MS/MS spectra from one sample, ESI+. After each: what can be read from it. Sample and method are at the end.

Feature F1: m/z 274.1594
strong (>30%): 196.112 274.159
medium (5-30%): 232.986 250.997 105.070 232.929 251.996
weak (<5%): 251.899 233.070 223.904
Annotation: Likely formula C20H19N ([M+H]+, ion C20H20N+). (p = 0.94). CE 20.
Peaks: 274.159: C20H20N+ precursor | 196.112: C14H14N+ (C6H6 lost) | 105.070: C8H9+
Possible structures for C20H19N [M+H]+ (probability): N-phenyl-2-(1-phenylethyl)aniline, CC(c1ccccc1)c1ccccc1Nc1ccccc1 40% | CC(c1ccccc1)c1cccc(-c2ccccc2)c1N (in silico) 7% | something else 53%

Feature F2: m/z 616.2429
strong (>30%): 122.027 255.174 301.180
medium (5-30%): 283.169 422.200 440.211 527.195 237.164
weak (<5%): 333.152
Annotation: Likely formula C28H41NO12S ([M+H]+, ion C28H42NO12S+). (p = 0.92). CE 25.
Peaks: 527.195: C25H35O10S+ (C3H7NO2 lost) | 440.211: C22H34NO6S+ | 422.200: C22H32NO5S+ | 333.152: C19H25O3S+ | 301.180: C19H25O3+ | 283.169: C19H23O2+ | 255.174: C18H23O+ | 237.164: C18H21+ | 122.027: C3H8NO2S+

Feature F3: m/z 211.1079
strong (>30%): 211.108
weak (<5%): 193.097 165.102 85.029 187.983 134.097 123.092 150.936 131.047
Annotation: Ion formula C10H15N2O3+; adduct and structure open. (p = 0.97). CE 10.
Peaks: 211.108: C10H15N2O3+ precursor | 193.097: C10H13N2O2+ (H2O lost) | 165.102: C9H13N2O+ (CH2O2 lost) | 134.097: C9H12N+ (CH3NO3 lost) | 123.092: C7H11N2+ (C3H4O3 lost) | 85.029: C4H5O2+

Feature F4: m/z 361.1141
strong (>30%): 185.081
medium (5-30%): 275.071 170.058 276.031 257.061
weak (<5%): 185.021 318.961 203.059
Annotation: Likely formula C15H20O10 ([M+H]+, ion C15H21O10+). Class: Organooxygen compounds. (p = 0.93). CE 20.
Peaks: 185.081: C9H13O4+ | 170.058: C8H10O4+•

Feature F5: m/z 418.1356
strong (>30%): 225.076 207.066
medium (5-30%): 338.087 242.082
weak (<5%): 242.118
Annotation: Likely formula C17H20O11 ([M+NH4]+, ion C17H24NO11+). (p = 0.97). CE 20.
Peaks: 338.087: C15H16NO8+ (C2H8O3 lost) | 242.118: C15H16NO2+ | 242.082: C14H12NO3+ | 225.076: C11H13O5+ | 207.066: C11H11O4+

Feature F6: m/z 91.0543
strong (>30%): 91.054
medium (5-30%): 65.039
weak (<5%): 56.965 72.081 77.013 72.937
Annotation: Ion formula C7H7+; adduct and structure open. May be an in-source fragment. (p = 0.94). CE 25.
Peaks: 91.054: C7H7+ precursor | 65.039: C5H5+ (C2H2 lost)

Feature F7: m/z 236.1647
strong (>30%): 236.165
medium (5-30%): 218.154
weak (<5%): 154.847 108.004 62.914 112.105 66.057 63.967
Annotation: Ion formula C14H22NO2+; adduct and structure open. (p = 0.94). CE 20.
Peaks: 236.165: C14H22NO2+ precursor | 218.154: C14H20NO+ (H2O lost)

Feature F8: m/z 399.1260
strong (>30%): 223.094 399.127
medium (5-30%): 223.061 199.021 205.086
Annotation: Likely formula C16H24O10 ([M+Na]+, ion C16H24NaO10+). (p = 0.94). CE 20.
Peaks: 399.127: C16H24NaO10+ precursor | 223.094: C10H16NaO4+ | 223.061: C11H11O5+ | 205.086: C12H13O3+ | 199.021: C6H8NaO6+

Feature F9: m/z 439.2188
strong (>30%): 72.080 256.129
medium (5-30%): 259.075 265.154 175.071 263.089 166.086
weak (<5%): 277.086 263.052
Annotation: Likely formula C20H30N4O7 ([M+H]+, ion C20H31N4O7+). Class: Polypeptides. (p = 0.96). CE 25.
Peaks: 277.086: C18H13O3+ | 265.154: C14H21N2O3+ | 256.129: C11H18N3O4+ | 175.071: C6H11N2O4+ | 166.086: C9H12NO2+ | 72.080: C4H10N+
Possible structures for C20H30N4O7 [M+H]+ (probability): CC(C)C(NC(=O)C(CO)NC(=O)C(N)CO)C(=O)NC(Cc1ccccc1)C(=O)O (in silico) 17% | something else 83%

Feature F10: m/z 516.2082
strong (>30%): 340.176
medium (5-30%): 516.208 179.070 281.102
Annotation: Tentative composition C23H34NO12+. (p = 0.71). CE 25.
Peaks: 516.208: C23H34NO12+ precursor | 340.176: C17H26NO6+ | 281.102: C14H17O6+ | 179.070: C10H11O3+

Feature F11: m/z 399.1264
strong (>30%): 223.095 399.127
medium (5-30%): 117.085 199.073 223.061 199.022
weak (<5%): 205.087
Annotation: Likely formula C16H24O10 ([M+Na]+, ion C16H24NaO10+). (p = 0.93). CE 20.
Peaks: 399.127: C16H24NaO10+ precursor | 223.095: C10H16NaO4+ | 223.061: C11H11O5+ | 205.087: C12H13O3+ | 199.073: C11H12NaO2+ | 199.022: C6H8NaO6+

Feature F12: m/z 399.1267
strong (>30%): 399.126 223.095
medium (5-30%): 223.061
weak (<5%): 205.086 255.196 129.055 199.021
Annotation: Likely formula C16H24O10 ([M+Na]+, ion C16H24NaO10+). (p = 0.92). CE 15.
Peaks: 399.126: C16H24NaO10+ precursor | 223.095: C10H16NaO4+ | 223.061: C11H11O5+ | 205.086: C12H13O3+ | 199.021: C6H8NaO6+ | 129.055: C6H9O3+

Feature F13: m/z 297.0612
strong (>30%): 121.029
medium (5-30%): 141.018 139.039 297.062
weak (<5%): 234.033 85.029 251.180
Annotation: Ion formula C13H13O8+; adduct and structure open. (p = 0.94). CE 20.
Peaks: 297.062: C13H13O8+ precursor | 141.018: C6H5O4+ | 139.039: C7H7O3+ | 121.029: C7H5O2+ | 85.029: C4H5O2+
Possible structures for C13H14O9 [M+H-H2O]+ (probability): 1-Salicylate glucuronide, O=C(O)c1ccccc1OC1OC(C(=O)O)C(O)C(O)C1O 21% | Salicylacyl glucuronide, O=C(OC1OC(C(=O)O)C(O)C(O)C1O)c1ccccc1O 6% | something else 73%

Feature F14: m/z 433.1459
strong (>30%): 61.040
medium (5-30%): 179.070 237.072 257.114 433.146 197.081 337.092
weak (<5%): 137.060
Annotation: Formula C17H24N2O11 ([M+H]+), rings plus double bonds: 7. No structure assigned. CE 10.
Peaks: 433.146: C17H25N2O11+ precursor | 337.092: C16H17O8+ (CH8N2O3 lost) | 257.114: C11H17N2O5+ | 237.072: C7H13N2O7+ | 197.081: C10H13O4+ | 179.070: C10H11O3+ | 137.060: C8H9O2+

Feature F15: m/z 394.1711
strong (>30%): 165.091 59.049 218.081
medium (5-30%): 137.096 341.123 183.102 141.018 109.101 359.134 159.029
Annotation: Likely formula C16H24O10 ([M+NH4]+, ion C16H28NO10+). (p = 0.96). CE 15.
Peaks: 359.134: C16H23O9+ (H2O + NH3 lost) | 341.123: C16H21O8+ (2 H2O + NH3 lost) | 183.102: C10H15O3+ | 165.091: C10H13O2+ | 159.029: C6H7O5+ | 141.018: C6H5O4+ | 137.096: C9H13O+ | 109.101: C8H13+ | 59.049: C3H7O+

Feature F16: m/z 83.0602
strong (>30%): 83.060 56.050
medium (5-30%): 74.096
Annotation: Likely formula C4H6N2 ([M+H]+, ion C4H7N2+). (p = 0.91). CE 10.
Peaks: 83.060: C4H7N2+ precursor | 56.050: C3H6N+ (HCN lost)
Possible structures for C4H6N2 [M+H]+ (probability): Fomepizole, Cc1cn[nH]c1 44% | 4-methylimidazole, Cc1cnc[nH]1 4% | something else 52%

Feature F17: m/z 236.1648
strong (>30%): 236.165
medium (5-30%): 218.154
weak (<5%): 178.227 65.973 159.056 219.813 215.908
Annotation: Ion formula C14H22NO2+; adduct and structure open. (p = 0.93). CE 20.
Peaks: 236.165: C14H22NO2+ precursor | 218.154: C14H20NO+ (H2O lost)

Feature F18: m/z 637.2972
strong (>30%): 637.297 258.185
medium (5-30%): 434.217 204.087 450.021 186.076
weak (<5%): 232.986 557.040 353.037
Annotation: Likely formula C31H44N2O12 ([M+H]+, ion C31H45N2O12+). (p = 0.94). CE 20.
Peaks: 637.297: C31H45N2O12+ precursor | 434.217: C23H32NO7+ | 258.185: C17H24NO+ | 204.087: C8H14NO5+ | 186.076: C8H12NO4+

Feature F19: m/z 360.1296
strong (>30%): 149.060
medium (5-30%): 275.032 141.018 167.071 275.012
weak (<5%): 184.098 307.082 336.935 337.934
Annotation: Likely formula C15H18O9 ([M+NH4]+, ion C15H22NO9+). (p = 0.94). CE 20.
Peaks: 307.082: C15H15O7+ (2 H2O + NH3 lost) | 184.098: C9H14NO3+ | 167.071: C9H11O3+ | 149.060: C9H9O2+ | 141.018: C6H5O4+

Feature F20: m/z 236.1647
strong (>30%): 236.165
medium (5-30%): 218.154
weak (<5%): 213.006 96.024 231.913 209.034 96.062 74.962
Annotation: Ion formula C14H22NO2+; adduct and structure open. (p = 0.95). CE 20.
Peaks: 236.165: C14H22NO2+ precursor | 218.154: C14H20NO+ (H2O lost)

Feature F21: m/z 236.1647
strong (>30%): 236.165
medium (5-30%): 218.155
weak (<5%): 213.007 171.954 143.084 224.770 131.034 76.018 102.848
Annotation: Ion formula C14H22NO2+; adduct and structure open. (p = 0.92). CE 20.
Peaks: 236.165: C14H22NO2+ precursor | 218.155: C14H20NO+ (H2O lost)

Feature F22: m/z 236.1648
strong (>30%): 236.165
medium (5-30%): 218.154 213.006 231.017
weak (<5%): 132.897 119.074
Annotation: Ion formula C14H22NO2+; adduct and structure open. (p = 0.98). CE 20.
Peaks: 236.165: C14H22NO2+ precursor | 218.154: C14H20NO+ (H2O lost) | 119.074: C8H9N+•

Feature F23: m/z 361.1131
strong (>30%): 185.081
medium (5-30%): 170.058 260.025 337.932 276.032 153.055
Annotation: Likely formula C15H20O10 ([M+H]+, ion C15H21O10+). Class: Organooxygen compounds. (p = 0.94). CE 25.
Peaks: 185.081: C9H13O4+ | 170.058: C8H10O4+• | 153.055: C8H9O3+

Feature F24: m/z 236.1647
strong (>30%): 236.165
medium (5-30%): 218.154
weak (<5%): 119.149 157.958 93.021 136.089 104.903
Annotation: Ion formula C14H22NO2+; adduct and structure open. (p = 0.92). CE 20.
Peaks: 236.165: C14H22NO2+ precursor | 218.154: C14H20NO+ (H2O lost) | 93.021: C5H3NO+•

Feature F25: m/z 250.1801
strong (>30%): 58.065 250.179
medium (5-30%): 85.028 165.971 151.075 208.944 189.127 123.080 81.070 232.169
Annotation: Ion formula C15H24NO2+; adduct and structure open. (p = 0.99). CE 25.
Peaks: 250.179: C15H24NO2+ precursor | 189.127: C13H17O+ (C2H7NO lost) | 151.075: C9H11O2+ (C6H13N lost) | 123.080: C8H11O+ | 85.028: C4H5O2+ | 81.070: C6H9+ | 58.065: C3H8N+
Possible structures for C15H23NO2 [M+H]+ (probability): N,O-Desmethyltramadol, CN(C)CC1CCCCC1(O)c1cccc(O)c1 32% | something else 68%

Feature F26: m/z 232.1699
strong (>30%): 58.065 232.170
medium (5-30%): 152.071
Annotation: Ion formula C15H22NO+; adduct and structure open. (p = 0.99). CE 20.
Peaks: 232.170: C15H22NO+ precursor | 58.065: C3H8N+
Possible structures for C15H23NO2 [M+H-H2O]+ (probability): N,O-Desmethyltramadol, CN(C)CC1CCCCC1(O)c1cccc(O)c1 30% | something else 70%

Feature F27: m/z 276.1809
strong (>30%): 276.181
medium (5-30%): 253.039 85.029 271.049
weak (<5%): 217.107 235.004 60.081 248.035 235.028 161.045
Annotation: Fragments are those of a acylcarnitine. Mass fits CAR 6:0;O, C13H25NO5, as [M+H]+. CE 15.
Peaks: 276.181: C13H26NO5+ precursor | 217.107: C10H17O5+ (C3H9N lost) | 161.045: C6H9O5+ | 85.029: C4H5O2+ | 60.081: C3H10N+

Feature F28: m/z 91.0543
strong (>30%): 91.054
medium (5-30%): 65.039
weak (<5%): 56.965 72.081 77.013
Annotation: Ion formula C7H7+; adduct and structure open. May be an in-source fragment. (p = 0.94). CE 20.
Peaks: 91.054: C7H7+ precursor | 65.039: C5H5+ (C2H2 lost)

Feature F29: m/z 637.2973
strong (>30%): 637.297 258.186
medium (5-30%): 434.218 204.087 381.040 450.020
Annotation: Likely formula C31H44N2O12 ([M+H]+, ion C31H45N2O12+). Class: Morphinans. (p = 0.96). CE 20.
Peaks: 637.297: C31H45N2O12+ precursor | 434.218: C23H32NO7+ | 258.186: C17H24NO+ | 204.087: C8H14NO5+

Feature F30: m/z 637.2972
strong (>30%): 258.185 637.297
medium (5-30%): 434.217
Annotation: Likely formula C31H44N2O12 ([M+H]+, ion C31H45N2O12+). (p = 0.99). CE 25.
Peaks: 637.297: C31H45N2O12+ precursor | 434.217: C23H32NO7+ | 258.185: C17H24NO+

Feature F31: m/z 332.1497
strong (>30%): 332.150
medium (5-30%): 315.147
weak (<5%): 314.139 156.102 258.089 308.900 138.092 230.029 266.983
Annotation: Likely formula C18H21NO5 ([M+H]+, ion C18H22NO5+). (p = 0.83). CE 25.
Peaks: 332.150: C18H22NO5+ precursor | 315.147: C18H21NO4+• | 314.139: C18H20NO4+ (H2O lost) | 258.089: C15H14O4+• | 156.102: C8H14NO2+ | 138.092: C8H12NO+

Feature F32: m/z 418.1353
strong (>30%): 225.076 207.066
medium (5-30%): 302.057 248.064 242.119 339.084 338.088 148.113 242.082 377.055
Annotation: Likely formula C17H20O11 ([M+NH4]+, ion C17H24NO11+). (p = 0.97). CE 20.
Peaks: 338.088: C15H16NO8+ (C2H8O3 lost) | 242.119: C15H16NO2+ | 242.082: C14H12NO3+ | 225.076: C11H13O5+ | 207.066: C11H11O4+

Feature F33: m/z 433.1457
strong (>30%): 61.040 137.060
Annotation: Best formula C17H24N2O11 as [M+H]+; not identified further. CE 60.
Peaks: 137.060: C8H9O2+

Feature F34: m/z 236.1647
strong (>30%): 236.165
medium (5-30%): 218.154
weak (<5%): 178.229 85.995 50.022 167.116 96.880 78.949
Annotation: Ion formula C14H22NO2+; adduct and structure open. (p = 0.95). CE 20.
Peaks: 236.165: C14H22NO2+ precursor | 218.154: C14H20NO+ (H2O lost)

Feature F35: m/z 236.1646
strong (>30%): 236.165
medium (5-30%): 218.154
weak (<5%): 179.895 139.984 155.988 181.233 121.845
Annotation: Ion formula C14H22NO2+; adduct and structure open. (p = 0.93). CE 20.
Peaks: 236.165: C14H22NO2+ precursor | 218.154: C14H20NO+ (H2O lost)

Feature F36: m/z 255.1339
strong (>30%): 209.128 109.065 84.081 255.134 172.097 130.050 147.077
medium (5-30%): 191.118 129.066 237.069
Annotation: Tentative composition C12H19N2O4+. Class: Carboxylic acids and derivatives. (p = 0.66). CE 20.
Peaks: 255.134: C12H19N2O4+ precursor | 209.128: C11H17N2O2+ (CH2O2 lost) | 191.118: C11H15N2O+ (CH2O2 + H2O lost) | 172.097: C8H14NO3+ (C4H5NO lost) | 147.077: C5H11N2O3+ | 130.050: C5H8NO3+ | 129.066: C5H9N2O2+ | 109.065: C7H9O+ | 84.081: C5H10N+

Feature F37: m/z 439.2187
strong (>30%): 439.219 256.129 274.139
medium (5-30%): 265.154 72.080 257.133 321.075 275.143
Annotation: Likely formula C20H30N4O7 ([M+H]+, ion C20H31N4O7+). (p = 0.95). CE 10.
Peaks: 439.219: C20H31N4O7+ precursor | 274.139: C11H20N3O5+ | 265.154: C14H21N2O3+ | 256.129: C11H18N3O4+ | 72.080: C4H10N+
Possible structures for C20H30N4O7 [M+H]+ (probability): CC(C)C(NC(=O)C(CO)NC(=O)C(N)CO)C(=O)NC(Cc1ccccc1)C(=O)O (in silico) 18% | CC(C)C(N)C(=O)NC(CO)C(=O)NC(CO)C(=O)NC(Cc1ccccc1)C(=O)O (in silico) 3% | something else 79%

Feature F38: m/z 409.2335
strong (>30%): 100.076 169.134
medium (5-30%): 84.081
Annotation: Ion C21H33N2O6+; neutral C21H32N2O6, RDBE 7; structure open. CE 50.
Peaks: 169.134: C9H17N2O+ | 100.076: C5H10NO+ | 84.081: C5H10N+

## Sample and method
Species named by the depositors: Homo sapiens
Title: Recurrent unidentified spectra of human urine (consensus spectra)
